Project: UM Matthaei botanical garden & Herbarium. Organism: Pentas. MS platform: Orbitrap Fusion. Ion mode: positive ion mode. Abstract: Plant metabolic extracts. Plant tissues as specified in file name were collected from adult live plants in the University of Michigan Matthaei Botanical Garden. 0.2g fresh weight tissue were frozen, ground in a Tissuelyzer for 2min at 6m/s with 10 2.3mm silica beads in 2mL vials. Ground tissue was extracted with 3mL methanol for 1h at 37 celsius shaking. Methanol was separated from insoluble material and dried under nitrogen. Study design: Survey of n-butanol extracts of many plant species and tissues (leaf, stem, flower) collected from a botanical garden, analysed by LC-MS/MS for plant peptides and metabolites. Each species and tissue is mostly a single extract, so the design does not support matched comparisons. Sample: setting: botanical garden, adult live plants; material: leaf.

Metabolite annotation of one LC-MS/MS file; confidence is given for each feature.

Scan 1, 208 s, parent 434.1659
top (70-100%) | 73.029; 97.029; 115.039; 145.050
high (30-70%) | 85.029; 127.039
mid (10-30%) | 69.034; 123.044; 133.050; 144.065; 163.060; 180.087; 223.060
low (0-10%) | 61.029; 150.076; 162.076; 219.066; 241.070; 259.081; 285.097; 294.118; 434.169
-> C18H28NO11+; most likely C18H24O11 as [M+NH4]+. No structure assigned. Likely class: Organooxygen compounds.
Assigned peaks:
  61.029 C2H5O2+
  69.034 C4H5O+
  73.029 C3H5O2+
  85.029 C4H5O2+
  97.029 C5H5O2+
  115.039 C5H7O3+
  123.044 C7H7O2+
  127.039 C6H7O3+
  133.050 C5H9O4+
  145.050 C6H9O4+
  150.076 C5H12NO4+
  162.076 C6H12NO4+
  163.060 C6H11O5+
  180.087 C6H14NO5+
  219.066 C12H11O4+
  223.060 C11H11O5+
  241.070 C11H13O6+ loss of C7H15NO5
  259.081 C11H15O7+ loss of C7H13NO4
  285.097 C13H17O7+ loss of C5H11NO4
  294.118 C11H20NO8+ loss of C7H8O3
  434.169 precursor
Chance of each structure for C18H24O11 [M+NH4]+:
  O=C(OC1OC(COC2OCC(O)C(O)C2O)C(O)C(O)C1O)c1ccccc1: 0.49
  Paeonicluside, O=Cc1ccccc1OC1OC(COC2OCC(O)C(O)C2O)C(O)C(O)C1O: 0.07
  not listed: 0.44

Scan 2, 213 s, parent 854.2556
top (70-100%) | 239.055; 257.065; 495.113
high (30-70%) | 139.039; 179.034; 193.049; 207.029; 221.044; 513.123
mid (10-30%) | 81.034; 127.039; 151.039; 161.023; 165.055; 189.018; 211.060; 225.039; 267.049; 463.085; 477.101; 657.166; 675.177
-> C34H48NO24+; most likely C34H44O24 as [M+NH4]+. No structure assigned.
Assigned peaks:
  81.034 C5H5O+
  127.039 C6H7O3+
  139.039 C7H7O3+
  151.039 C8H7O3+
  161.023 C9H5O3+
  165.055 C9H9O3+
  179.034 C9H7O4+
  193.049 C10H9O4+
  207.029 C10H7O5+
  211.060 C10H11O5+
  221.044 C11H9O5+
  225.039 C10H9O6+
  239.055 C11H11O6+
  257.065 C11H13O7+
  267.049 C12H11O7+
  477.101 C22H21O12+
  495.113 C22H23O13+
  513.123 C22H25O14+
  657.166 C28H33O18+ loss of C6H15NO6
  675.177 C28H35O19+ loss of C6H13NO5
Chance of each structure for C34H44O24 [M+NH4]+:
  COC(=O)C1=COC(OC2OC(CO)C(O)C(O)C2O)C2C1C1OC1C2(O)C(O)OC=C1C2OC2C2(O)C(C(=O)OC)=COC(OC3OC(CO)C(O)C(O)C3O)C12 (in silico): 0.11
  not listed: 0.89

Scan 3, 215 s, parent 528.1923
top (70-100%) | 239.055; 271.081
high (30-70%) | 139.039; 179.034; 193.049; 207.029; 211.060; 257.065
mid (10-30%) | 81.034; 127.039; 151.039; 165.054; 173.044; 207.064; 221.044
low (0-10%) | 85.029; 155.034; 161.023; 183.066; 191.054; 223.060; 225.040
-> C20H34NO15+; most likely C20H30O15 as [M+NH4]+. No structure assigned.
Assigned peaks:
  81.034 C5H5O+
  85.029 C4H5O2+
  127.039 C6H7O3+
  139.039 C7H7O3+
  151.039 C8H7O3+
  155.034 C7H7O4+
  161.023 C9H5O3+
  165.054 C9H9O3+
  173.044 C7H9O5+
  179.034 C9H7O4+
  183.066 C9H11O4+
  193.049 C10H9O4+
  207.029 C10H7O5+
  207.064 C11H11O4+
  211.060 C10H11O5+
  221.044 C11H9O5+
  223.060 C11H11O5+
  225.040 C10H9O6+
  239.055 C11H11O6+
  257.065 C11H13O7+
  271.081 C12H15O7+

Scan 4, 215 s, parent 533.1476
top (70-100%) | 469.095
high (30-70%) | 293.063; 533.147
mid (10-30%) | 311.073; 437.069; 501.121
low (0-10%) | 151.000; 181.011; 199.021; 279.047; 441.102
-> C20H30NaO15+; most likely C20H30O15 as [M+Na]+. No structure assigned. Another ion of the same compound would help confirm this.
Assigned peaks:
  151.000 C5H4NaO4+
  181.011 C6H6NaO5+
  199.021 C6H8NaO6+
  279.047 C11H12NaO7+
  293.063 C12H14NaO7+
  311.073 C12H16NaO8+
  501.121 C19H26NaO14+ loss of CH4O
  533.147 precursor

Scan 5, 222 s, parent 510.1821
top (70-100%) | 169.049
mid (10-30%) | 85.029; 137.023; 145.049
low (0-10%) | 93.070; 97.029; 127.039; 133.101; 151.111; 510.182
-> The ion is C20H32NO14+.
Assigned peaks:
  85.029 C4H5O2+
  93.070 C7H9+
  97.029 C5H5O2+
  127.039 C6H7O3+
  133.101 C10H13+
  137.023 C7H5O3+
  145.049 C6H9O4+
  151.111 C10H15O+
  169.049 C8H9O4+
  510.182 precursor

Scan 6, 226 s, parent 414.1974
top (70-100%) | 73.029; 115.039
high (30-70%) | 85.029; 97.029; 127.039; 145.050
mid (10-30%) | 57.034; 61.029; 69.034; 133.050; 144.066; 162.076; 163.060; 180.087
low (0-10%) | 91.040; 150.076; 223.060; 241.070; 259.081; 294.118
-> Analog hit: 3-Hexenylvicianoside | CCC=CCCOC1OC(COC2OCC(O)C(O)C2O)C(O)C(O)C1O | [M+NH4]+ | delta +1.9793 | +O -CH2. (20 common, 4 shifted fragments) Formula C16H28O11, [M+NH4]+. The formula is firmer than the structure.
Assigned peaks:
  57.034 C3H5O+
  61.029 C2H5O2+
  69.034 C4H5O+
  73.029 C3H5O2+
  85.029 C4H5O2+
  91.040 C3H7O3+
  97.029 C5H5O2+
  115.039 C5H7O3+
  127.039 C6H7O3+
  133.050 C5H9O4+
  145.050 C6H9O4+
  150.076 C5H12NO4+
  163.060 C6H11O5+
  223.060 C11H11O5+ loss of C5H21NO6

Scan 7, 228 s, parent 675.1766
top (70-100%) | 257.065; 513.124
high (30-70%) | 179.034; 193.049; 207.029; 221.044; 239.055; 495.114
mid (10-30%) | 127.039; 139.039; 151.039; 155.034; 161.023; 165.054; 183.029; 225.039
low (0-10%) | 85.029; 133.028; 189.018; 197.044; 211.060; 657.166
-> Tentative composition C28H35O19+. Another ion of the same compound would help confirm this.
Assigned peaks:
  85.029 C4H5O2+
  127.039 C6H7O3+
  133.028 C8H5O2+
  139.039 C7H7O3+
  151.039 C8H7O3+
  155.034 C7H7O4+
  161.023 C9H5O3+
  165.054 C9H9O3+
  179.034 C9H7O4+
  183.029 C8H7O5+
  193.049 C10H9O4+
  197.044 C9H9O5+
  207.029 C10H7O5+
  211.060 C10H11O5+
  221.044 C11H9O5+
  225.039 C10H9O6+
  239.055 C11H11O6+
  257.065 C11H13O7+
  495.114 C22H23O13+ loss of C6H12O6
  513.124 C22H25O14+ loss of C6H10O5
  657.166 C28H33O18+ loss of H2O

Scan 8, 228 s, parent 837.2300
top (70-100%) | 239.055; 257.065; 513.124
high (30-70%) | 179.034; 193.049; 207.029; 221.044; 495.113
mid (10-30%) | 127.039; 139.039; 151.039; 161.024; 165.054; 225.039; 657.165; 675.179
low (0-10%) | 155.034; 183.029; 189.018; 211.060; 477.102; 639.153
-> C34H45O24+; most likely C34H44O24 as [M+H]+. No structure assigned. Likely class: Organooxygen compounds.
Assigned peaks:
  127.039 C6H7O3+
  139.039 C7H7O3+
  151.039 C8H7O3+
  155.034 C7H7O4+
  161.024 C9H5O3+
  165.054 C9H9O3+
  179.034 C9H7O4+
  183.029 C8H7O5+
  193.049 C10H9O4+
  207.029 C10H7O5+
  211.060 C10H11O5+
  221.044 C11H9O5+
  225.039 C10H9O6+
  239.055 C11H11O6+
  257.065 C11H13O7+
  477.102 C22H21O12+
  495.113 C22H23O13+
  513.124 C22H25O14+
  657.165 C28H33O18+ loss of C6H12O6
  675.179 C28H35O19+ loss of C6H10O5

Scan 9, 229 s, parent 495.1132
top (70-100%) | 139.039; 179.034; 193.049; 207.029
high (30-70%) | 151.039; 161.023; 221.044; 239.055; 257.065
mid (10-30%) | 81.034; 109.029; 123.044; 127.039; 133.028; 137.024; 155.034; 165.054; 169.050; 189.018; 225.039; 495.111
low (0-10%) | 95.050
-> The ion is C22H23O13+. Possibly an in-source product of 7.
Assigned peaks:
  81.034 C5H5O+
  95.050 C6H7O+
  109.029 C6H5O2+
  123.044 C7H7O2+
  127.039 C6H7O3+
  133.028 C8H5O2+
  137.024 C7H5O3+
  139.039 C7H7O3+
  151.039 C8H7O3+
  155.034 C7H7O4+
  161.023 C9H5O3+
  165.054 C9H9O3+
  169.050 C8H9O4+
  179.034 C9H7O4+
  193.049 C10H9O4+
  207.029 C10H7O5+
  221.044 C11H9O5+
  225.039 C10H9O6+
  239.055 C11H11O6+
  257.065 C11H13O7+
  495.111 precursor

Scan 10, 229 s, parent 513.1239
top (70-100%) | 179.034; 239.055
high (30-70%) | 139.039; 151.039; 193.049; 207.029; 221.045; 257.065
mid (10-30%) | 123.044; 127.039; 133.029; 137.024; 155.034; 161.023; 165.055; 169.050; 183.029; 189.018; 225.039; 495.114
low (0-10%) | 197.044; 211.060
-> The ion is C22H25O14+. Co-elutes with 7, which gives this ion as a fragment: possibly formed in the source.
Assigned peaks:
  123.044 C7H7O2+
  127.039 C6H7O3+
  133.029 C8H5O2+
  137.024 C7H5O3+
  139.039 C7H7O3+
  151.039 C8H7O3+
  155.034 C7H7O4+
  161.023 C9H5O3+
  165.055 C9H9O3+
  169.050 C8H9O4+
  179.034 C9H7O4+
  183.029 C8H7O5+
  193.049 C10H9O4+
  197.044 C9H9O5+
  207.029 C10H7O5+
  211.060 C10H11O5+
  221.045 C11H9O5+
  225.039 C10H9O6+
  239.055 C11H11O6+
  257.065 C11H13O7+
  495.114 C22H23O13+ loss of H2O

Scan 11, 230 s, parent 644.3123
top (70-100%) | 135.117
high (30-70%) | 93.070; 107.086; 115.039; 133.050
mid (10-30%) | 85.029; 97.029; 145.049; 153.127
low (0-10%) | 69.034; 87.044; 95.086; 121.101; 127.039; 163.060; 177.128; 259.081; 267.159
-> C27H50NO16+; most likely C27H46O16 as [M+NH4]+. No structure assigned.
Assigned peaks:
  69.034 C4H5O+
  85.029 C4H5O2+
  87.044 C4H7O2+
  93.070 C7H9+
  95.086 C7H11+
  97.029 C5H5O2+
  107.086 C8H11+
  115.039 C5H7O3+
  121.101 C9H13+
  127.039 C6H7O3+
  133.050 C5H9O4+
  135.117 C10H15+
  145.049 C6H9O4+
  153.127 C10H17O+
  163.060 C6H11O5+
  177.128 C12H17O+
  259.081 C11H15O7+
  267.159 C15H23O4+

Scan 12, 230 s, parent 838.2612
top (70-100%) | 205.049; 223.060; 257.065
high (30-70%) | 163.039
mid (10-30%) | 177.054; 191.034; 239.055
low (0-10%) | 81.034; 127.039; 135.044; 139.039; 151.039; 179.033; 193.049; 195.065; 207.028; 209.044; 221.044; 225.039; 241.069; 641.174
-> C34H48NO23+; most likely C34H44O23 as [M+NH4]+. No structure assigned.
Assigned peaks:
  81.034 C5H5O+
  127.039 C6H7O3+
  135.044 C8H7O2+
  139.039 C7H7O3+
  151.039 C8H7O3+
  163.039 C9H7O3+
  177.054 C10H9O3+
  179.033 C9H7O4+
  191.034 C10H7O4+
  193.049 C10H9O4+
  195.065 C10H11O4+
  205.049 C11H9O4+
  209.044 C10H9O5+
  221.044 C11H9O5+
  223.060 C11H11O5+
  225.039 C10H9O6+
  239.055 C11H11O6+
  257.065 C11H13O7+
  641.174 C28H33O17+ loss of C6H15NO6
Chance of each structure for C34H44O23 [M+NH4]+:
  COC(=O)C1=COC(OC2OC(CO)C(O)C(O)C2O)C2C(=COC(O)C3(O)C4OC4C4C(C(=O)OC)=COC(OC5OC(CO)C(O)C(O)C5O)C43)C3OC3C12: 0.24
  not listed: 0.76

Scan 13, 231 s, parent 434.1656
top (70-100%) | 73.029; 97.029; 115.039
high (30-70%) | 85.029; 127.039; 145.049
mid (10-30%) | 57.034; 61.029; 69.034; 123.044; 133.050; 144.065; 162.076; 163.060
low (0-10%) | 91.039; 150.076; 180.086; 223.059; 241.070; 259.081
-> C18H28NO11+; most likely C18H24O11 as [M+NH4]+. No structure assigned.
Assigned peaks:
  57.034 C3H5O+
  61.029 C2H5O2+
  69.034 C4H5O+
  73.029 C3H5O2+
  85.029 C4H5O2+
  91.039 C3H7O3+
  97.029 C5H5O2+
  115.039 C5H7O3+
  123.044 C7H7O2+
  127.039 C6H7O3+
  133.050 C5H9O4+
  145.049 C6H9O4+
  150.076 C5H12NO4+
  162.076 C6H12NO4+
  163.060 C6H11O5+
  180.086 C6H14NO5+
  223.059 C11H11O5+
  241.070 C11H13O6+ loss of C7H15NO5
  259.081 C11H15O7+ loss of C7H13NO4
Chance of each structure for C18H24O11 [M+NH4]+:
  O=C(OC1OC(COC2OCC(O)C(O)C2O)C(O)C(O)C1O)c1ccccc1: 0.49
  Paeonicluside, O=Cc1ccccc1OC1OC(COC2OCC(O)C(O)C2O)C(O)C(O)C1O: 0.07
  not listed: 0.44

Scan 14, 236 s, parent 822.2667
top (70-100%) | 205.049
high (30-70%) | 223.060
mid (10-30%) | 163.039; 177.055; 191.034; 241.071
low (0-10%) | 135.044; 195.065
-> C34H48NO22+; most likely C34H44O22 as [M+NH4]+. No structure assigned.
Assigned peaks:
  135.044 C8H7O2+
  163.039 C9H7O3+
  177.055 C10H9O3+
  191.034 C10H7O4+
  195.065 C10H11O4+
  205.049 C11H9O4+
  223.060 C11H11O5+
  241.071 C11H13O6+

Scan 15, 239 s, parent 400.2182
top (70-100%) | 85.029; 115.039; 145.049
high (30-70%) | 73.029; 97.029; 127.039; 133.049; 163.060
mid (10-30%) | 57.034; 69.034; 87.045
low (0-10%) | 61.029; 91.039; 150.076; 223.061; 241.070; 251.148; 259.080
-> C16H34NO10+; most likely C16H30O10 as [M+NH4]+. No structure assigned.
Assigned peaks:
  57.034 C3H5O+
  61.029 C2H5O2+
  69.034 C4H5O+
  73.029 C3H5O2+
  85.029 C4H5O2+
  87.045 C4H7O2+
  91.039 C3H7O3+
  97.029 C5H5O2+
  115.039 C5H7O3+
  127.039 C6H7O3+
  133.049 C5H9O4+
  145.049 C6H9O4+
  150.076 C5H12NO4+
  163.060 C6H11O5+
  251.148 C11H23O6+ loss of C5H11NO4
Chance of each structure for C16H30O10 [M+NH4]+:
  CC(C)CCOC1OC(COC2OCC(O)C(O)C2O)C(O)C(O)C1O: 0.10
  CCCCCOC1OC(COC2OCC(O)C(O)C2O)C(O)C(O)C1O (in silico): 0.08
  not listed: 0.82

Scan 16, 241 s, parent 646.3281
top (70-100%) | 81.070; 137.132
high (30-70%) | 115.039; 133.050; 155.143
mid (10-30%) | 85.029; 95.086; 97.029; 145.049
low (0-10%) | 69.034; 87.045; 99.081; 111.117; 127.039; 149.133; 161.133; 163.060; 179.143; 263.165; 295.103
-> C27H52NO16+; most likely C27H48O16 as [M+NH4]+. No structure assigned.
Assigned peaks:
  69.034 C4H5O+
  81.070 C6H9+
  85.029 C4H5O2+
  87.045 C4H7O2+
  95.086 C7H11+
  97.029 C5H5O2+
  99.081 C6H11O+
  111.117 C8H15+
  115.039 C5H7O3+
  127.039 C6H7O3+
  133.050 C5H9O4+
  137.132 C10H17+
  145.049 C6H9O4+
  149.133 C11H17+
  155.143 C10H19O+
  161.133 C12H17+
  163.060 C6H11O5+
  179.143 C12H19O+
  263.165 C16H23O3+
  295.103 C11H19O9+

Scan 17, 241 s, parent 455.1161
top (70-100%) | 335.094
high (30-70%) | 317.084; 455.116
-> C18H24NaO12+; most likely C18H24O12 as [M+Na]+. No structure assigned.
Assigned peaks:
  317.084 C11H18NaO9+ loss of C7H6O3
  335.094 C11H20NaO10+ loss of C7H4O2
  455.116 precursor
Chance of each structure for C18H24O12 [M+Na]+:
  O=C(OC1OC(COC2OCC(O)C(O)C2O)C(O)C(O)C1O)c1ccccc1O (in silico): 0.14
  O=C(O)c1ccccc1OC1OC(COC2OCC(O)C(O)C2O)C(O)C(O)C1O (in silico): 0.06
  not listed: 0.80

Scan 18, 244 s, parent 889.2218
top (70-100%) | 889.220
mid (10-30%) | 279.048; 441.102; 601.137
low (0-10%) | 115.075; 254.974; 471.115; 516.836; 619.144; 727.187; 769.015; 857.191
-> No annotation.

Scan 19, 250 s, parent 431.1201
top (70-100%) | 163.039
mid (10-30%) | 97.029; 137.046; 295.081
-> C19H19N4O8+; most likely C19H18N4O8 as [M+H]+. No structure assigned.
Assigned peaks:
  97.029 C5H5O2+
  137.046 C5H5N4O+
  163.039 C9H7O3+
  295.081 C14H15O7+ loss of C5H4N4O

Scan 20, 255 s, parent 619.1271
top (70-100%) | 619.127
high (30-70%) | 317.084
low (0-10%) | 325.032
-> The ion is C26H28NaO16+.
Assigned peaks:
  317.084 C11H18NaO9+
  325.032 C15H10NaO7+
  619.127 precursor
Chance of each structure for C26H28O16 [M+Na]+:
  O=c1c(O)c(-c2ccc(O)c(O)c2)oc2cc(OC3OC(CO)C(O)C(OC4OCC(O)C(O)C4O)C3O)cc(O)c12: 0.14
  Quercetin 3-sambubioside, O=c1c(OC2OC(CO)C(O)C(O)C2OC2OCC(O)C(O)C2O)c(-c2ccc(O)c(O)c2)oc2cc(O)cc(O)c12: 0.09
  O=c1c(OC2OC(COC3OCC(O)(CO)C3O)C(O)C(O)C2O)c(-c2ccc(O)c(O)c2)oc2cc(O)cc(O)c12: 0.08
  Quercetin-3-O-vicianoside, O=c1c(OC2OC(COC3OCC(O)C(O)C3O)C(O)C(O)C2O)c(-c2ccc(O)c(O)c2)oc2cc(O)cc(O)c12: 0.07
  O=c1c(O)c(-c2ccc(O)c(O)c2)oc2cc(OC3OC(COC4OCC(O)C(O)C4O)C(O)C(O)C3O)cc(O)c12: 0.07
  not listed: 0.55

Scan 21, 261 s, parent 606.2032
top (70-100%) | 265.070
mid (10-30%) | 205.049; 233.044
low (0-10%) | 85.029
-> C25H36NO16+; most likely C25H32O16 as [M+NH4]+. No structure assigned.
Assigned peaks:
  85.029 C4H5O2+
  205.049 C11H9O4+
  233.044 C12H9O5+
  265.070 C13H13O6+

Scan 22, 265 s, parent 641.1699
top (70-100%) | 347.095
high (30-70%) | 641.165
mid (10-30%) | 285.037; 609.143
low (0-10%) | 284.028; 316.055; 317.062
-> C26H34NaO17+; most likely C26H34O17 as [M+Na]+. No structure assigned.
Assigned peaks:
  285.037 C13H10NaO6+
  347.095 C12H20NaO10+
  609.143 C25H30NaO16+ loss of CH4O
  641.165 precursor

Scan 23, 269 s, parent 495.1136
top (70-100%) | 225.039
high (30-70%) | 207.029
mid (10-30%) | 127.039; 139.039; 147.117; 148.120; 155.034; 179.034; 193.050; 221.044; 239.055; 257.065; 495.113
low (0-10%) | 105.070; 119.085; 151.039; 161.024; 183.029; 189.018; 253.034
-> The ion is C22H23O13+.
Assigned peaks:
  105.070 C8H9+
  119.085 C9H11+
  127.039 C6H7O3+
  139.039 C7H7O3+
  147.117 C11H15+
  151.039 C8H7O3+
  155.034 C7H7O4+
  161.024 C9H5O3+
  179.034 C9H7O4+
  183.029 C8H7O5+
  193.050 C10H9O4+
  207.029 C10H7O5+
  221.044 C11H9O5+
  225.039 C10H9O6+
  239.055 C11H11O6+
  253.034 C11H9O7+
  257.065 C11H13O7+
  495.113 precursor

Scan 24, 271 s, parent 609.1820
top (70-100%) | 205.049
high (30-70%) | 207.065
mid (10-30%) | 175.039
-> Tentative composition C28H33O15+.
Assigned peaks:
  175.039 C10H7O3+
  205.049 C11H9O4+
  207.065 C11H11O4+

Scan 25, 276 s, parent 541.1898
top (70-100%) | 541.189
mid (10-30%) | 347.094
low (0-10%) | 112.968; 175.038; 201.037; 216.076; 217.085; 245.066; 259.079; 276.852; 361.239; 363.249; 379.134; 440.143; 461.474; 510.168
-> C23H34NaO13+; most likely C23H34O13 as [M+Na]+. No structure assigned.
Assigned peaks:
  175.038 C10H7O3+
  201.037 C6H10NaO6+
  217.085 C11H14NaO3+
  245.066 C10H13O7+
  259.079 C9H16NaO7+
  347.094 C12H20NaO10+ loss of C11H14O3
  541.189 precursor
Chance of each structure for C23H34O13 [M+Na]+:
  CC=Cc1cc(OC)c(OC2OC(COC3OC(CO)C(O)C(O)C3O)C(O)C(O)C2O)c(OC)c1 (in silico): 0.11
  not listed: 0.89
